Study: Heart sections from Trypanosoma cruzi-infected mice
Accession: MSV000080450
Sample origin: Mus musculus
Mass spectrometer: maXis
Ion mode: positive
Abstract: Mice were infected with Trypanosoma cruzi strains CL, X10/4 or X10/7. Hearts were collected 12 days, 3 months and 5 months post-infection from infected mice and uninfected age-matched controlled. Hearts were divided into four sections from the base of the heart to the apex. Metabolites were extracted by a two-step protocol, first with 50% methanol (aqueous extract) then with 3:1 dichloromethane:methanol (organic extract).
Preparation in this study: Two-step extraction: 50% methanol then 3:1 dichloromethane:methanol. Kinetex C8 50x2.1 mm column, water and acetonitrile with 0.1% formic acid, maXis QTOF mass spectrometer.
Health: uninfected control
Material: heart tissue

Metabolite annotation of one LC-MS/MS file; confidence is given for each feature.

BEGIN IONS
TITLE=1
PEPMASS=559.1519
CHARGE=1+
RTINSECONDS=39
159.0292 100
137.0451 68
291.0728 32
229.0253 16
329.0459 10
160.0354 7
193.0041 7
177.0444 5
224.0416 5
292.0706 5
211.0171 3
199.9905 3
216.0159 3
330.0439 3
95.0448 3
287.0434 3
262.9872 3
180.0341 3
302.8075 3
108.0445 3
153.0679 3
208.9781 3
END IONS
Composition C20H24N8NaO10+; not identified further. Likely class: Purine nucleosides. (p = 0.99).
Ranked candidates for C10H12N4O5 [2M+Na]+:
- Inosine, O=c1nc[nH]c2c1ncn2C1OC(CO)C(O)C1O (30%)
- none of these (70%)

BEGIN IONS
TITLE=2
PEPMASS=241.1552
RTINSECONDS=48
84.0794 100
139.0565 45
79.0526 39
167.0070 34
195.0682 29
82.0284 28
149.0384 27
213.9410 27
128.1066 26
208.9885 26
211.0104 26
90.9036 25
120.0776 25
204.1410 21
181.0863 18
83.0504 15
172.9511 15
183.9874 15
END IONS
Not annotated.

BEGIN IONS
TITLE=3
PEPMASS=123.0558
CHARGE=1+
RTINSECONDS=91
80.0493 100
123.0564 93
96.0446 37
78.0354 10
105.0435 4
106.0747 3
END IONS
C6H6N2O, seen as [M+H]+; assigned to Nicotinamide, NC(=O)c1cccnc1. Likely class: Pyridines and derivatives. (p = 0.90).
Annotated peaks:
- 80.0493 C5H6N+ (HNCO lost)
- 96.0446 C5H6NO+ (HCN lost)
- 123.0564 C6H7N2O+ (precursor)
Ranked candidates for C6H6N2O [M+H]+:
- Nicotinamide, NC(=O)c1cccnc1 (90%)
- none of these (10%)

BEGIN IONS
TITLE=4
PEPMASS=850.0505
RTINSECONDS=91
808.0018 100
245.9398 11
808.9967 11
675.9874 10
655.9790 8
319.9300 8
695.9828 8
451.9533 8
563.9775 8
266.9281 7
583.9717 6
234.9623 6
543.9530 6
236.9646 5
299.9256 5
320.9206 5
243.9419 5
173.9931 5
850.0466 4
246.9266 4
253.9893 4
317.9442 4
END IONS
No annotation.

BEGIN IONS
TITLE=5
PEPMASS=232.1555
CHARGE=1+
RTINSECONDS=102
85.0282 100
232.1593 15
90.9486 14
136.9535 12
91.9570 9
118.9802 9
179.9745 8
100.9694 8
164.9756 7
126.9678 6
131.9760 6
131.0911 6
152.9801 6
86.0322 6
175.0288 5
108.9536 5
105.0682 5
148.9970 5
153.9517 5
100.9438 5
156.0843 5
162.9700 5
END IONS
Composition C11H22NO4+; not identified further. (p = 0.97).
Annotated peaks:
- 85.0282 C4H5O2+

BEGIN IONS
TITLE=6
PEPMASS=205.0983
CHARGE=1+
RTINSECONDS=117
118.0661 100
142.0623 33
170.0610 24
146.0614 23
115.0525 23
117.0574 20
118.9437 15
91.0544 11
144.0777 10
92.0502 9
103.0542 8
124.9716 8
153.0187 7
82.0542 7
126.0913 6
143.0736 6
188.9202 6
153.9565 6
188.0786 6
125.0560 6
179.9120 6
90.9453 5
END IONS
Likely formula C11H12N2O2 ([M+H]+, ion C11H13N2O2+). (p = 0.90).
Annotated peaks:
- 91.0544 C7H7+
- 92.0502 C6H6N+
- 103.0542 C8H7+
- 117.0574 C8H7N+•
- 118.0661 C8H8N+ (C3H5NO2 lost)
- 146.0614 C9H8NO+ (C2H5NO lost)
- 170.0610 C11H8NO+ (H2O + NH3 lost)
Ranked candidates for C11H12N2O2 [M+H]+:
- Tryptophan, NC(Cc1c[nH]c2ccccc12)C(=O)O (28%)
- none of these (72%)

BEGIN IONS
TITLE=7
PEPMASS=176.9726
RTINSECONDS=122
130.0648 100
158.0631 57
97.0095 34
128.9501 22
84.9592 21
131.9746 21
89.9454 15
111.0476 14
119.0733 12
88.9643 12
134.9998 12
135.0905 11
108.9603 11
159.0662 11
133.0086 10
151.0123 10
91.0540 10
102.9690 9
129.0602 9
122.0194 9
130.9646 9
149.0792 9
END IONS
No confident match or formula.

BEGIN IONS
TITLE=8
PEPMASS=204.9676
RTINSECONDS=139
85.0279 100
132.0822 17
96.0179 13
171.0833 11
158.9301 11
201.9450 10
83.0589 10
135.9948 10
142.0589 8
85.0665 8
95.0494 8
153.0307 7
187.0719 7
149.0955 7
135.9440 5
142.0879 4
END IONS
Unassigned.
